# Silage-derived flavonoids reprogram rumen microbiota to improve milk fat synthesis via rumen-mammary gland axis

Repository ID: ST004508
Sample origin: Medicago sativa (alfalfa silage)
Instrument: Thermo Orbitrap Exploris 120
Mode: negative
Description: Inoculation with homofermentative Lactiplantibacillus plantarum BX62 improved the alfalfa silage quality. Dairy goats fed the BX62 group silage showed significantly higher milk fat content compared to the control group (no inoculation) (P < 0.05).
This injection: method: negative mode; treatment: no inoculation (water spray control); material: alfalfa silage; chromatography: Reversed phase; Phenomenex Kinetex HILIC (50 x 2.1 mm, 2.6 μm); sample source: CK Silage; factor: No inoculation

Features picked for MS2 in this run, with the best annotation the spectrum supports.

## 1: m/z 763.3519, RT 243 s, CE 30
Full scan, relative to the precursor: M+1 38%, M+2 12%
strong (>30%): 719.3615 [C38H55O13- (CO2 lost)] 113.0240 [C5H5O3-] 235.0449 [C8H11O8-]
medium (5-30%): 720.3652 85.0292 [C4H5O2-] 175.0241 [C6H7O6-] 133.0137 [C4H5O5-] 95.0135 [C5H3O2-] 439.3206 [C29H43O3-]
weak (<5%): 131.0344 89.0241 677.3544 157.0136 103.0032 114.0273 193.0341 115.0033
Ion C39H55O15-, likely [M-H]- of C39H56O15; structure open.

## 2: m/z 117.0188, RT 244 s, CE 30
strong (>30%): 73.0292 [C3H5O2- (CO2 lost)] 117.0188 [precursor]
medium (5-30%): 99.0084 [C4H3O3- (H2O lost)] 99.9253 74.0245
weak (<5%): 59.0136
Ion formula C4H5O4-; adduct and structure open.

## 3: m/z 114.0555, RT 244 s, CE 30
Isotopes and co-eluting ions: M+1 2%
strong (>30%): 114.0556 [precursor]
weak (<5%): 71.0136 [C3H3O2- (C2H5N lost)] 68.9955 85.0292 [C4H5O2- (CH3N lost)] 68.0505 [C4H6N- (CH2O2 lost)] 71.0501 [C4H7O- (HNCO lost)] 57.0343 [C3H5O- (C2H3NO lost)] 59.0135 [C2H3O2- (C3H5N lost)]
Ion formula C5H8NO2-; adduct and structure open. Class: Carboxylic acids and derivatives.

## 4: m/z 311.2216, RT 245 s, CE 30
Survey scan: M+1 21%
strong (>30%): 311.2213 [precursor]
medium (5-30%): 171.1020 [C9H15O3-] 293.2103 [C18H29O3- (H2O lost)] 185.1175 [C10H17O3-]
weak (<5%): 121.1018 [C9H13-] 195.1384 [C12H19O2-] 211.1331 [C12H19O3-] 275.2001 [C18H27O2- (2 H2O lost)] 69.0343 [C4H5O-] 107.0862 [C8H11-] 183.1383 [C11H19O2-] 223.1334 [C13H19O3- (C5H12O lost)] 292.1947 235.1697 [C15H23O2- (C3H8O2 lost)] 253.1798 [C15H25O3- (C3H6O lost)] 71.0500 [C4H7O-] 267.1965 294.2137 157.0866 [C8H13O3-] 57.0343 [C3H5O-] 172.1062 252.1670 229.1433 [C12H21O4- (C6H10 lost)] 186.1211 199.1328 [C11H19O3-] 59.0136 [C2H3O2-] 213.1482 [C12H21O3- (C6H10O lost)] 292.2290 125.0968 [C8H13O-] 212.1367 237.1846 [C15H25O2- (C3H6O2 lost)] 222.1570 153.1286 [C10H17O-] 225.1494 [C13H21O3- (C5H10O lost)] 196.1420
Ion formula C18H31O4-; adduct and structure open.

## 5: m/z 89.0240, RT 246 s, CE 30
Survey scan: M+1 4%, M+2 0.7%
strong (>30%): 89.0240 [precursor]
medium (5-30%): 43.0188 [C2H3O- (CH2O2 lost)]
weak (<5%): 41.0031 [C2HO- (CH4O2 lost)] 60.9928 [CHO3- (C2H4 lost)] 71.0135 [C3H3O2- (H2O lost)] 87.0084 59.0136
Ion formula C3H5O3-; adduct and structure open.

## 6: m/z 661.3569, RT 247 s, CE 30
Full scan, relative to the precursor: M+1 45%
strong (>30%): 661.3556 [precursor]
medium (5-30%): 113.0239 [C5H5O3-] 485.3247 [C30H45O5-] 75.0084 [C2H3O3-] 85.0291 [C4H5O2-]
weak (<5%): 329.0655 116.0110 331.0808 157.0136 [C6H5O5-] 287.0912 486.3282 437.3043 [C29H41O3-] 175.0240 [C6H7O6-] 314.0406 484.2303 71.0136 [C3H3O2-] 99.0084 [C4H3O3-] 585.3386 643.3484 255.2321 95.0133
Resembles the [M-H]- spectrum of Olean-12-en-28-oic acid, 3-(beta-D-glucopyranuronosyloxy)-23-hydroxy-, (3beta,5xi,9xi,18xi)- (CC1(C)CCC2(C(=O)O)CCC3(C)C(=CCC4C5(C)CCC(OC6OC(C(=O)O)C(O)C(O)C6O)C(C)(CO)C5CCC43C)C2C1, m/z 647.3801); the precursor differs by +O -H2. That gives C36H54O11 ([M-H]-). The formula is firmer than the structure.

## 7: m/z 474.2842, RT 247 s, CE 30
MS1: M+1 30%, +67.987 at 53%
strong (>30%): 474.2845 [precursor] 164.0710 [C9H10NO2-]
medium (5-30%): 147.0446 [C9H7O2-] 165.0550 [C9H9O3-] 91.0550 [C7H7-] 430.2574 [C25H36NO5- (C2H4O lost)]
weak (<5%): 456.2747 [C27H38NO5- (H2O lost)] 59.0135 [C2H3O2-] 386.2694 [C24H36NO3- (C3H4O3 lost)] 165.0737 166.1230 [C10H16NO-] 342.2832 309.2052 111.0814 234.1125 221.1539 431.2621 58.0294 354.2426 272.2016 457.2767 163.0393 145.0288 300.1951 180.0658
Ion C27H40NO6-, likely [M-H]- of C27H41NO6; structure open. Class: Carboxylic acids and derivatives.

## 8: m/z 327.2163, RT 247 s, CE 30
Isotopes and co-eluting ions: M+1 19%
strong (>30%): 327.2161 [precursor]
medium (5-30%): 171.1019 [C9H15O3-] 309.2057 [C18H29O4- (H2O lost)]
weak (<5%): 229.1435 [C12H21O4- (C6H10O lost)] 153.0913 [C9H13O2-] 251.1642 [C15H23O3- (C3H8O2 lost)] 291.1955 [C18H27O3- (2 H2O lost)] 197.1174 [C11H17O3-] 85.0291 [C4H5O2-] 211.1330 [C12H19O3-] 185.1174 [C10H17O3-] 217.1074 [C10H17O5-] 201.1120 [C10H17O4-] 125.0967 [C8H13O-] 130.0867 155.1071 [C9H15O2-] 59.0136 [C2H3O2-] 199.1335 [C11H19O3-] 97.0654 [C6H9O-] 227.1277 [C12H19O4-] 209.1167 [C12H17O3-] 209.1541 [C13H21O2-] 283.1908 [C16H27O4- (C2H4O lost)] 87.0446 [C4H7O2-] 241.1793 [C14H25O3- (C4H6O2 lost)] 239.1639 [C14H23O3- (C4H8O2 lost)] 239.1279 [C13H19O4- (C5H12O lost)] 183.1380 [C11H19O2-] 57.0343 [C3H5O-] 221.1176 129.0188 [C5H5O4-] 121.0287 [C7H5O2-] 310.2096 223.1693 [C14H23O2-] 139.1122 [C9H15O-] 137.0966 [C9H13O-]
Ion formula C18H31O5-; adduct and structure open.

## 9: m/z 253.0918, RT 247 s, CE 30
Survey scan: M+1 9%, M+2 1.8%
strong (>30%): 59.0136 [C2H3O2-] 121.0290 [C7H5O2-] 103.0033 [C3H3O4-] 87.0084 [C3H3O3-]
medium (5-30%): 130.9980 [C4H3O5-] 209.1540
weak (<5%): 193.0712 235.1692 122.0321 224.1737 234.1573
Ion formula C9H17O8-; adduct and structure open.
Possible structures for C7H14O6 [M+CH3COO]- (probability): Quebrachitol, COC1C(O)C(O)C(O)C(O)C1O, p=0.10; Methyl beta-galactoside, COC1OC(CO)C(O)C(O)C1O, p=0.04; none of these, p=0.86

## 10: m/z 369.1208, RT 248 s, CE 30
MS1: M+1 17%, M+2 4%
strong (>30%): 369.1203 [precursor]
medium (5-30%): 96.9596 [HO4S-] 59.0136 [C2H3O2-]
weak (<5%): 309.2057 74.0244 251.1638 291.1951 327.2152 310.2089 197.1176 [C11H17O3-] 85.0292 [C4H5O2-]
Ion C14H25O9S-, likely [M-H]- of C14H26O9S; structure open.
Possible structures for C14H26O9S [M-H]- (probability): C=CC(CCCCC)OC1OC(CO)C(O)C(OS(=O)(=O)O)C1O (in silico), p=0.09; C=CC(CCCCC)OC1OC(COS(=O)(=O)O)C(O)C(O)C1O, p=0.06; C=CCCCCCCOC1OC(COS(=O)(=O)O)C(O)C(O)C1O, p=0.04; C=CC(CCCCC)OC1OC(CO)C(O)C(O)C1OS(=O)(=O)O (in silico), p=0.03; none of these, p=0.78

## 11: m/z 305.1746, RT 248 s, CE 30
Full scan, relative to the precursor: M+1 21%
strong (>30%): 305.1744 [precursor] 287.1640 [C18H23O3- (H2O lost)]
medium (5-30%): 249.1485 [C15H21O3- (C3H4O lost)] 71.0499 [C4H7O-] 189.1276 [C13H17O-] 243.1743 [C17H23O- (CH2O3 lost)] 165.0914 [C10H13O2-] 288.1674 233.1173 [C14H17O3- (C4H8O lost)] 95.0499 [C6H7O-] 205.1589 [C14H21O-] 109.0654 [C7H9O-]
weak (<5%): 135.0810 [C9H11O-] 59.0136 [C2H3O2-] 261.1844 [C17H25O2- (CO2 lost)] 269.1541 [C18H21O2- (2 H2O lost)] 231.1381 121.0655 147.0808 127.0759 150.0678 162.0676 125.0966 136.0522 250.1517 99.0450 244.1767
Ion formula C18H25O4-; adduct and structure open.

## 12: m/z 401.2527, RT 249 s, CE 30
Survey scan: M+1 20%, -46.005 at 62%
strong (>30%): 59.0136 [C2H3O2-]
medium (5-30%): 329.2315 [C18H33O5- (C3H4O2 lost)] 121.0291 [C7H5O2-] 401.2472 89.0241 [C3H5O3-] 313.0708
weak (<5%): 328.2192 229.1436 87.0081 330.2357 311.2219 171.1022 265.1800
Ion formula C21H37O7-; adduct and structure open.

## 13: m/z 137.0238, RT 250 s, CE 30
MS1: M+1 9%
strong (>30%): 93.0342 [C6H5O- (CO2 lost)] 137.0238 [precursor]
weak (<5%): 94.0375
Ion C7H5O3-, likely [M-H]- of C7H6O3; structure open.
Possible structures for C7H6O3 [M-H]- (probability): 4-Hydroxybenzoic acid, O=C(O)c1ccc(O)cc1, p=0.24; Salicylic acid, O=C(O)c1ccccc1O, p=0.15; 3-oxocyclohexa-1,4-diene-1-carboxylic acid, O=C1C=CCC(C(=O)O)=C1, p=0.03; none of these, p=0.58

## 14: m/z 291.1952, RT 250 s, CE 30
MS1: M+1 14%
strong (>30%): 291.1950 [precursor]
medium (5-30%): 273.1847 [C18H25O2- (H2O lost)] 71.0499 [C4H7O-] 233.1536 [C15H21O2- (C3H6O lost)] 229.1952 [C17H25- (CH2O3 lost)] 59.0136 [C2H3O2-] 97.0654 [C6H9O-]
weak (<5%): 247.2056 [C17H27O- (CO2 lost)] 119.0861 [C9H11-] 263.2008 [C17H27O2- (CO lost)] 207.1384 [C13H19O2- (C5H8O lost)] 171.1021 [C9H15O3-] 189.1640 [C14H21-] 235.1691 [C15H23O2- (C3H4O lost)] 185.1176 [C10H17O3-] 274.1882 181.1225 [C11H17O2-] 121.1018 [C9H13-] 165.1279 [C11H17O-] 195.1380 [C12H19O2- (C6H8O lost)] 175.1483 [C13H19-] 57.0343 [C3H5O-] 219.1377 [C14H19O2- (C4H8O lost)] 125.0963 [C8H13O-] 135.1174 [C10H15-] 83.0499 [C5H7O-] 211.1331 [C12H19O3- (C6H8 lost)] 85.0653 [C5H9O-] 234.1568 111.0811 [C7H11O-] 209.1541 [C13H21O2- (C5H6O lost)] 107.0859 [C8H11-] 137.0967 [C9H13O-] 197.1174 [C11H17O3- (C7H10 lost)] 58.0296 230.1988
Ion formula C18H27O3-; adduct and structure open.

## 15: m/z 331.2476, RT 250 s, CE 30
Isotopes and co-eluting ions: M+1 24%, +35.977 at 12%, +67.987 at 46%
strong (>30%): 331.2469 [precursor]
medium (5-30%): 59.0136 [C2H3O2-] 313.2370 [C18H33O4- (H2O lost)]
weak (<5%): 316.0153 199.1330 [C11H19O3-] 316.1774 201.1128 [C10H17O4-] 229.1431 [C12H21O4-] 151.0032 129.0914 [C7H13O2-] 288.2252 270.2155 171.1018 [C9H15O3-] 178.9972 301.0246 312.2243 300.0245 311.2233 167.1433 [C11H19O-] 75.0085 [C2H3O3-] 230.1461 315.0450 301.1737 295.2285 157.1230 [C9H17O2-] 155.1071 [C9H15O2-] 60.0171 213.1486 [C12H21O3-] 200.1361 85.0292 [C4H5O2-] 130.0951 317.0244 154.1313 271.2188 285.2426 [C17H33O3- (CH2O2 lost)] 236.1048
Ion formula C18H35O5-; adduct and structure open.

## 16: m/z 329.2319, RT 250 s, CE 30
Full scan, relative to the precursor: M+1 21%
strong (>30%): 329.2317 [precursor]
medium (5-30%): 59.0136 [C2H3O2-] 314.0420 299.0182 287.2214 [C16H31O4- (C2H2O lost)] 269.2112 [C16H29O3- (C2H4O2 lost)] 229.1436 [C12H21O4-]
weak (<5%): 129.0915 [C7H13O2-] 311.2212 [C18H31O4- (H2O lost)] 315.0456 199.1329 [C11H19O3-] 153.1278 [C10H17O-] 288.2250 300.0230 201.1124 [C10H17O4-] 211.1331 [C12H19O3-] 99.0810 [C6H11O-] 171.1021 271.0241 285.0399 285.0020 221.1537 313.0349 270.2159 185.1181 293.2105 157.0863 87.0084 236.1048
Ion formula C18H33O5-; adduct and structure open.

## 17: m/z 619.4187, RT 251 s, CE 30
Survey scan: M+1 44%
strong (>30%): 473.3611 [C30H49O4-] 309.2053 [C18H29O4-] 285.0407 89.0242 [C3H5O3-] 113.0240 [C5H5O3-]
medium (5-30%): 71.0137 [C3H3O2-] 85.0294 [C4H5O2-] 125.0242 [C6H5O3-] 474.3677 171.1028 [C9H15O3-] 73.0293 [C3H5O2-] 137.0240 [C7H5O3-] 411.7005 411.1992 285.2058 [C16H29O4-] 75.0087 [C2H3O3-] 269.0443 [C15H9O5-] 311.2227 291.1959 [C18H27O3-] 121.0297 [C7H5O2-] 153.0196 [C7H5O4-] 157.0140 [C6H5O5-] 293.1752 [C17H25O4-] 78.9588 221.1553 329.0667 211.1335 [C12H19O3-] 197.1176 [C11H17O3-] 237.1297 578.2542 99.0454 [C5H7O2-] 163.0417 237.8610 240.9204
Ion formula C36H59O8-; adduct and structure open.

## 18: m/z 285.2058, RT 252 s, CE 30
strong (>30%): 285.2057 [precursor]
weak (<5%): 239.2004 [C15H27O2- (CH2O2 lost)] 151.0033 257.0441 221.1891 181.1593 [C12H21O-] 213.0550 173.0816 [C8H13O4-] 59.0136 [C2H3O2-]
Ion formula C16H29O4-; adduct and structure open.
